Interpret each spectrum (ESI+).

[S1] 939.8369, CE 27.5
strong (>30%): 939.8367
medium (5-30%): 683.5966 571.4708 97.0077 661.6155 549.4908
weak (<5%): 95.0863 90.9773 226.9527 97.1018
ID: Tentative composition C59H112NaO6+. RT = 24.5 min.
Peak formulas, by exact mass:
  95.0863 = C7H11+
  97.1018 = C7H13+
  549.4908 = C35H65O4+
  571.4708 = C35H64NaO4+
  683.5966 = C43H80NaO4+
  939.8367 = C59H112NaO6+ precursor

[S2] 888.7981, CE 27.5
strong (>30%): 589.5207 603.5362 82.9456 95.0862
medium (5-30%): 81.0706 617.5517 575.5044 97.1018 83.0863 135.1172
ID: Likely formula C56H102O6 ([M+NH4]+, ion C56H106NO6+). Likely class: Glycerolipids. Estimated probability 0.98. RT = 20.6 min.
Peak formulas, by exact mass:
  81.0706 = C6H9+
  83.0863 = C6H11+
  95.0862 = C7H11+
  97.1018 = C7H13+
  135.1172 = C10H15+
  575.5044 = C37H67O4+
  589.5207 = C38H69O4+
  603.5362 = C39H71O4+
  617.5517 = C40H73O4+

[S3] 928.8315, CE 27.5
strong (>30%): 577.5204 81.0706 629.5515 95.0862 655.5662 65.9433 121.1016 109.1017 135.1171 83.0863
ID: Likely formula C59H106O6 ([M+NH4]+, ion C59H110NO6+). Likely class: Glycerolipids. Estimated probability 0.94. RT = 21.7 min.
Peak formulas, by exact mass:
  81.0706 = C6H9+
  83.0863 = C6H11+
  95.0862 = C7H11+
  109.1017 = C8H13+
  121.1016 = C9H13+
  135.1171 = C10H15+
  577.5204 = C37H69O4+
  629.5515 = C41H73O4+

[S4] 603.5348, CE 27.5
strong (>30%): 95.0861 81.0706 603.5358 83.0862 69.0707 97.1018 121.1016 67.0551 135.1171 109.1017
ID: Composition C39H71O4+; not identified further. Likely class: Glycerolipids. Estimated probability 1.00. RT = 21.4 min.
Peak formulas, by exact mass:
  67.0551 = C5H7+
  69.0707 = C5H9+
  81.0706 = C6H9+
  83.0862 = C6H11+
  95.0861 = C7H11+
  97.1018 = C7H13+
  109.1017 = C8H13+
  121.1016 = C9H13+
  135.1171 = C10H15+
  603.5358 = C39H71O4+ precursor

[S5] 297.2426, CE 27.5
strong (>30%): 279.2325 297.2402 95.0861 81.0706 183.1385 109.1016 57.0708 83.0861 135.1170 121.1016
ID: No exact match. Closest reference: FA 16:1 ([M+H]+ 255.2319), shifted by +42.0106 (+C2H2O). So [M+H]+ of C18H32O3. Treat the relationship as a lead only. RT = 27.1 min.
Peak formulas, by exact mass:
  57.0708 = C4H9+
  81.0706 = C6H9+
  83.0861 = C6H11+
  95.0861 = C7H11+
  109.1016 = C8H13+
  121.1016 = C9H13+
  135.1170 = C10H15+
  183.1385 = C11H19O2+
  279.2325 = C18H31O2+ (H2O lost)
  297.2402 = C18H33O3+ precursor

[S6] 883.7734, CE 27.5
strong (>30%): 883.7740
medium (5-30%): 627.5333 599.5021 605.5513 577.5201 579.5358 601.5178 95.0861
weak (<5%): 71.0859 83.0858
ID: Likely formula C55H104O6 ([M+Na]+, ion C55H104NaO6+). Likely class: Glycerolipids. Estimated probability 0.96. RT = 22.6 min.
Peak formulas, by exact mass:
  71.0859 = C5H11+
  83.0858 = C6H11+
  95.0861 = C7H11+
  599.5021 = C37H68NaO4+
  601.5178 = C37H70NaO4+
  627.5333 = C39H72NaO4+
  883.7740 = C55H104NaO6+ precursor

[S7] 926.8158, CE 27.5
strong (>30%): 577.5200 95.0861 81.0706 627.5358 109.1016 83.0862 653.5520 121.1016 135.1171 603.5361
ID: Composition C59H108NO6+; not identified further. Likely class: Glycerolipids. Estimated probability 1.00. RT = 20.8 min.
Peak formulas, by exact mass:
  81.0706 = C6H9+
  83.0862 = C6H11+
  95.0861 = C7H11+
  109.1016 = C8H13+
  121.1016 = C9H13+
  135.1171 = C10H15+
  577.5200 = C37H69O4+
  603.5361 = C39H71O4+
  627.5358 = C41H71O4+
  653.5520 = C43H73O4+

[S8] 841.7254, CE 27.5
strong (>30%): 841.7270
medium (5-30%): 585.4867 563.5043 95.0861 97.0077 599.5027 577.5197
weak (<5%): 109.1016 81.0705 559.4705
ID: Likely formula C52H98O6 ([M+Na]+, ion C52H98NaO6+). Likely class: Glycerolipids. Estimated probability 0.91. RT = 21.0 min.
Peak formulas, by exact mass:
  81.0705 = C6H9+
  95.0861 = C7H11+
  109.1016 = C8H13+
  559.4705 = C34H64NaO4+
  585.4867 = C36H66NaO4+
  599.5027 = C37H68NaO4+
  841.7270 = C52H98NaO6+ precursor

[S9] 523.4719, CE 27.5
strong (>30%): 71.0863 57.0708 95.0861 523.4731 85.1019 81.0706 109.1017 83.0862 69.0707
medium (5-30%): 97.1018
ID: Composition C33H63O4+; not identified further. Likely class: Glycerolipids. Estimated probability 1.00. RT = 20.7 min.
Peak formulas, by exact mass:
  57.0708 = C4H9+
  69.0707 = C5H9+
  71.0863 = C5H11+
  81.0706 = C6H9+
  83.0862 = C6H11+
  85.1019 = C6H13+
  95.0861 = C7H11+
  97.1018 = C7H13+
  109.1017 = C8H13+
  523.4731 = C33H63O4+ precursor

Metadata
Organism: Homo sapiens
Instrument: Thermo Q Exactive Orbitrap
Run details: treatment: adipogenic differentiation cocktail; method: hexane phase; reversed phase C18; positive mode; extract: hexane phase; strain: TERT-hWA; material: Adipocyte spheroids; time: day 19
Project: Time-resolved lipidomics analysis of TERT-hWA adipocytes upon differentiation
